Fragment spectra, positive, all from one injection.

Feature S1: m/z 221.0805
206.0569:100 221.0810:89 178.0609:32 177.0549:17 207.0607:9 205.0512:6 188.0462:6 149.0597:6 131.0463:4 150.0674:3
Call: Tentative: Eugenitin (C12H12O4, [M+H]+), COc1cc2oc(C)cc(=O)c2c(O)c1C, or a close isomer. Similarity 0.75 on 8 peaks. It comes off at 0.0 min.
Peaks: 149.0597 C9H9O2+ loss of C3H4O2; 177.0549 C10H9O3+ loss of C2H4O; 221.0810 C12H13O4+ precursor

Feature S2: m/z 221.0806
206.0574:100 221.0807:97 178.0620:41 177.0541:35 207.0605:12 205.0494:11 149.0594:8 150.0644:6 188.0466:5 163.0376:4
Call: Formula C12H12O4, ion [M+H]+. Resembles Eugenitin (COc1cc2oc(C)cc(=O)c2c(O)c1C) but not peak for peak; possibly an isomer. Compound class: Organoheterocyclic compounds > Benzopyrans. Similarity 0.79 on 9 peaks. It comes off at 0.8 min.
Peaks: 149.0594 C9H9O2+ loss of C3H4O2; 177.0541 C10H9O3+ loss of C2H4O; 205.0494 C11H9O4+ loss of CH4; 221.0807 C12H13O4+ precursor

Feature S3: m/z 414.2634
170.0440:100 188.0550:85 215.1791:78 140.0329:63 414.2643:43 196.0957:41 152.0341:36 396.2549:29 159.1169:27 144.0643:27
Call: C25H36NO4+; most likely C25H35NO4 as [M+H]+. No structure assigned. (p = 0.99). It comes off at 5.8 min.
Ranked candidates for C25H35NO4 [M+H]+: Phomasetin, CC=CC=CC1C(C)=CC2CC(C)CCC2C1(C)C(O)=C1C(=O)C(CO)N(C)C1=O, p=48%; Coniosetin, CC=CC=CC1C(C)=CC2CC(C)CCC2C1(C)C(O)=C1C(=O)C(C(C)O)N=C1O, p=16%; other, p=36%
Peaks: 140.0329 C6H6NO3+; 144.0643 C6H10NO3+; 152.0341 C7H6NO3+; 159.1169 C12H15+; 170.0440 C7H8NO4+; 196.0957 C10H14NO3+; 215.1791 C16H23+ loss of C9H13NO4; 396.2549 C25H34NO3+ loss of H2O; 414.2643 C25H36NO4+ precursor

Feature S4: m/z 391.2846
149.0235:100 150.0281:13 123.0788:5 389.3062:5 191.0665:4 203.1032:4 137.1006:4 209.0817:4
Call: C24H39O4+; most likely C24H38O4 as [M+H]+. No structure assigned. Class: Benzene and substituted derivatives. (p = 0.94). It comes off at 1.7 min.
Peaks: 149.0235 C8H5O3+

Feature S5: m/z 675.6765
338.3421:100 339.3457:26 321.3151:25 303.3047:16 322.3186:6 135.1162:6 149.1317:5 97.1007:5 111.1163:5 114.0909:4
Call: Ion formula C44H87N2O2+; adduct and structure open. Class: Fatty Acyls. (p = 0.99). It comes off at 6.8 min.
Peaks: 97.1007 C7H13+; 111.1163 C8H15+; 114.0909 C6H12NO+; 135.1162 C10H15+; 149.1317 C11H17+; 303.3047 C22H39+; 321.3151 C22H41O+; 338.3421 C22H44NO+

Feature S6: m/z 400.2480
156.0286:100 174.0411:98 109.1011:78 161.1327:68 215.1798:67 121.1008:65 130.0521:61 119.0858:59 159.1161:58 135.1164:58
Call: C24H34NO4+; most likely C24H33NO4 as [M+H]+. No structure assigned. (p = 0.93). It comes off at 5.7 min.
Ranked candidates for C24H33NO4 [M+H]+: Beauversetin, CC=CC=CC1C(C)=CC2CC(C)CCC2C1(C)C(O)=C1C(=O)NC(CO)C1=O, p=20%; Altersetin, CC=CC=CC1C=CC2CC(C)CCC2C1(C)C(=O)C1=C(O)C(C(C)O)NC1=O, p=9%; other, p=71%
Peaks: 109.1011 C8H13+; 119.0858 C9H11+; 121.1008 C9H13+; 135.1164 C10H15+; 156.0286 C6H6NO4+; 159.1161 C12H15+; 161.1327 C12H17+; 215.1798 C16H23+ loss of C8H11NO4

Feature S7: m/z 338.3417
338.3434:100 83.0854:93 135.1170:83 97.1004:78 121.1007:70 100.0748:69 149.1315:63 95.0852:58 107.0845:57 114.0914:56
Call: Ion formula C22H44NO+; adduct and structure open. Class: Fatty Acyls. (p = 1.00). It comes off at 6.9 min.
Peaks: 83.0854 C6H11+; 95.0852 C7H11+; 97.1004 C7H13+; 100.0748 C5H10NO+; 107.0845 C8H11+; 114.0914 C6H12NO+; 121.1007 C9H13+; 135.1170 C10H15+; 149.1315 C11H17+ loss of C11H27NO; 338.3434 C22H44NO+ precursor

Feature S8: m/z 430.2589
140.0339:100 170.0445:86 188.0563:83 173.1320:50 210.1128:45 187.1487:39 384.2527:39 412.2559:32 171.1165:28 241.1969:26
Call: C25H36NO5+; most likely C25H35NO5 as [M+H]+. No structure assigned. (p = 0.96). It comes off at 4.2 min.
Ranked candidates for C25H35NO5 [M+H]+: CC1=CC2CC(C)CCC2C2(C)C(=C3C(=O)C(CO)N(C)C3=O)OC(C=CC(C)O)C12, p=14%; other, p=86%
Peaks: 140.0339 C6H6NO3+; 170.0445 C7H8NO4+; 171.1165 C13H15+; 173.1320 C13H17+; 187.1487 C14H19+; 188.0563 C7H10NO5+; 210.1128 C11H16NO3+; 384.2527 C24H34NO3+ loss of CH2O2

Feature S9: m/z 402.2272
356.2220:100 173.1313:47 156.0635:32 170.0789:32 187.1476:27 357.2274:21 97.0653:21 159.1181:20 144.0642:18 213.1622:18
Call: C23H32NO5+; most likely C23H31NO5 as [M+H]+. No structure assigned. (p = 0.93). It comes off at 4.8 min.
Peaks: 97.0653 C6H9O+; 144.0642 C6H10NO3+; 173.1313 C13H17+; 187.1476 C14H19+; 213.1622 C16H21+ loss of C7H11NO5; 356.2220 C22H30NO3+ loss of CH2O2

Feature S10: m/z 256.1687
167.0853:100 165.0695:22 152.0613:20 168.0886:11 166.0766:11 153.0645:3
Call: Ion formula C17H22NO+; adduct and structure open. Class: Benzene and substituted derivatives. (p = 1.00). It comes off at 3.4 min.
Peaks: 167.0853 C13H11+ loss of C4H11NO

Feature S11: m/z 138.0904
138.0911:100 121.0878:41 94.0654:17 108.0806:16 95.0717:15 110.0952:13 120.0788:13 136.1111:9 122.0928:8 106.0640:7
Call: C8H12NO+; most likely C8H11NO as [M+H]+. No structure assigned. (p = 0.91). It comes off at 9.1 min.
Peaks: 94.0654 C6H8N+ loss of C2H4O; 106.0640 C7H8N+ loss of CH4O; 108.0806 C7H10N+ loss of CH2O; 110.0952 C7H12N+ loss of CO; 138.0911 C8H12NO+ precursor

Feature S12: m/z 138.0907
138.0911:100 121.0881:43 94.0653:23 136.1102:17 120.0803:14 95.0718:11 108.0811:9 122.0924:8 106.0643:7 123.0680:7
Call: C8H12NO+; most likely C8H11NO as [M+H]+. No structure assigned. (p = 0.91). It comes off at 8.1 min.
Peaks: 94.0653 C6H8N+ loss of C2H4O; 106.0643 C7H8N+ loss of CH4O; 108.0811 C7H10N+ loss of CH2O; 120.0803 C8H10N+ loss of H2O; 138.0911 C8H12NO+ precursor

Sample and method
Instrument: impact HD
Run type: blank
Method: LC-MS/MS, Bruker impact HD
Dataset: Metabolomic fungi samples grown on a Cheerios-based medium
Keywords: Metabolomic, fungi, Microbes, Cheerios
